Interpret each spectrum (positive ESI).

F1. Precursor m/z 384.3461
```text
338.342 | 100% <C22H44NO+ (CH2O2 lost)>
321.317 | 42% <C22H41O+ (CH5NO2 lost)>
382.441 | 41%
111.082 | 34% <C7H11O+>
121.100 | 33% <C9H13+>
114.091 | 31% <C6H12NO+>
97.066 | 30% <C6H9O+>
303.302 | 30% <C22H39+ (CH7NO3 lost)>
135.116 | 26% <C10H15+>
93.072 | 23%
```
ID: The ion is C23H46NO3+. Estimated probability 0.97. RT 8.8 min.

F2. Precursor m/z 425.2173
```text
280.144 | 100% <C17H18N3O+>
266.127 | 77% <C16H16N3O+>
185.071 | 25% <C11H9N2O+>
213.066 | 23% <C12H9N2O2+>
195.055 | 22% <C12H7N2O+>
281.147 | 19%
167.061 | 19% <C11H7N2+>
212.081 | 17% <C12H10N3O+>
267.132 | 15%
262.132 | 11% <C17H16N3+>
```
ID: Ion C23H29N4O4+, likely [M+H]+ of C23H28N4O4; structure open. Likely class: Carboxylic acids and derivatives. Estimated probability 0.98. RT 6.0 min.
Chance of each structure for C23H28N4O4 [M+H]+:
CC(C)CC(NC(=O)c1cc2c(cn1)[nH]c1ccccc12)C(=O)NC(C(=O)O)C(C)C, p=0.22
CCC(C)C(NC(=O)c1cc2c(cn1)[nH]c1ccccc12)C(=O)NC(C(=O)O)C(C)C, p=0.19
other, p=0.59

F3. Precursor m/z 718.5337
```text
577.515 | 100% <C37H69O4+>
578.520 | 59%
579.528 | 24%
239.234 | 21%
313.278 | 18%
135.122 | 17%
360.191 | 17%
715.459 | 15%
519.263 | 14%
99.080 | 12% <C6H11O+>
```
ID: Level 3: PE 34:1 | C39H76NO8P | [M+H]+. Sum composition; the individual chains are not resolved. RT 8.3 min.

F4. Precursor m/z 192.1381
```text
91.054 | 100% <C7H7+>
119.049 | 94% <C8H7O+ (C4H11N lost)>
92.057 | 21%
118.069 | 20%
120.054 | 18%
110.068 | 16%
135.040 | 15%
192.138 | 14% <C12H18NO+ precursor>
107.048 | 13% <C7H7O+ (C5H11N lost)>
130.012 | 9%
```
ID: The ion is C12H18NO+. Estimated probability 1.00. RT 5.3 min.

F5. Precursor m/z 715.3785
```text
360.190 | 100%
310.189 | 56%
361.192 | 41%
263.138 | 41%
697.368 | 27% <C42H48F3N4O2+ (H2O lost)>
311.195 | 26%
338.183 | 22%
328.203 | 17%
264.143 | 16%
698.364 | 16% <C42H47F3N3O3+ (NH3 lost)>
```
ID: C42H50F3N4O3+ fits the precursor and fragments; [M+H]+ of C42H49F3N4O3. Structure not assigned. RT 5.4 min.

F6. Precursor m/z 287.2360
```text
287.235 | 100% <C20H31O+ precursor>
135.080 | 40% <C9H11O+>
121.099 | 22% <C9H13+>
285.220 | 21%
185.133 | 19% <C14H17+>
171.117 | 18% <C13H15+>
173.130 | 16%
141.066 | 15%
147.114 | 14%
159.115 | 14% <C12H15+>
```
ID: The ion is C20H31O+. Estimated probability 0.97. RT 8.3 min.

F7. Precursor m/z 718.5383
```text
577.517 | 100% <C37H69O4+>
578.520 | 34%
265.249 | 20%
579.525 | 17%
575.504 | 15% <C37H67O4+>
97.103 | 14% <C7H13+>
81.070 | 13% <C6H9+>
308.290 | 12%
247.237 | 11%
136.120 | 10%
```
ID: phosphatidylethanolamine; PE 34:1; C39H76NO8P; [M+H]+. RT 8.9 min.

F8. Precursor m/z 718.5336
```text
577.516 | 100% <C37H69O4+>
437.288 | 34%
578.522 | 27%
519.256 | 24%
549.490 | 22% <C35H65O4+>
111.114 | 21%
95.088 | 19%
577.611 | 17%
339.284 | 15%
89.060 | 14%
```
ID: Lipid: PE 34:1 (C39H76NO8P, [M+H]+). Sum composition; the individual chains are not resolved. RT 8.2 min.

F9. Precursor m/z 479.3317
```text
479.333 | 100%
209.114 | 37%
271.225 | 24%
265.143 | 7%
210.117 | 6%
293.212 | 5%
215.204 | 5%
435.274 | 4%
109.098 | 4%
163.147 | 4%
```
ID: No confident match or formula. RT 8.6 min.

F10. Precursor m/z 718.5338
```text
577.515 | 100%
578.520 | 34%
579.528 | 24%
575.498 | 13%
351.249 | 13%
109.103 | 12% <C8H13+>
265.251 | 11% <C18H33O+>
123.116 | 11% <C9H15+>
239.237 | 11% <C16H31O+>
149.132 | 11% <C11H17+>
```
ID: [M+H]+ of PE 34:1, C39H76NO8P (rule-based lipid annotation). RT 9.4 min.

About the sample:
Source given for the study: environmental samples
Instrument: maXis
Preparation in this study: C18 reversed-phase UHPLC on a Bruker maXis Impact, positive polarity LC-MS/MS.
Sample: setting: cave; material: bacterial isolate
Dataset: Cave Bacteria Metabolic Profiling
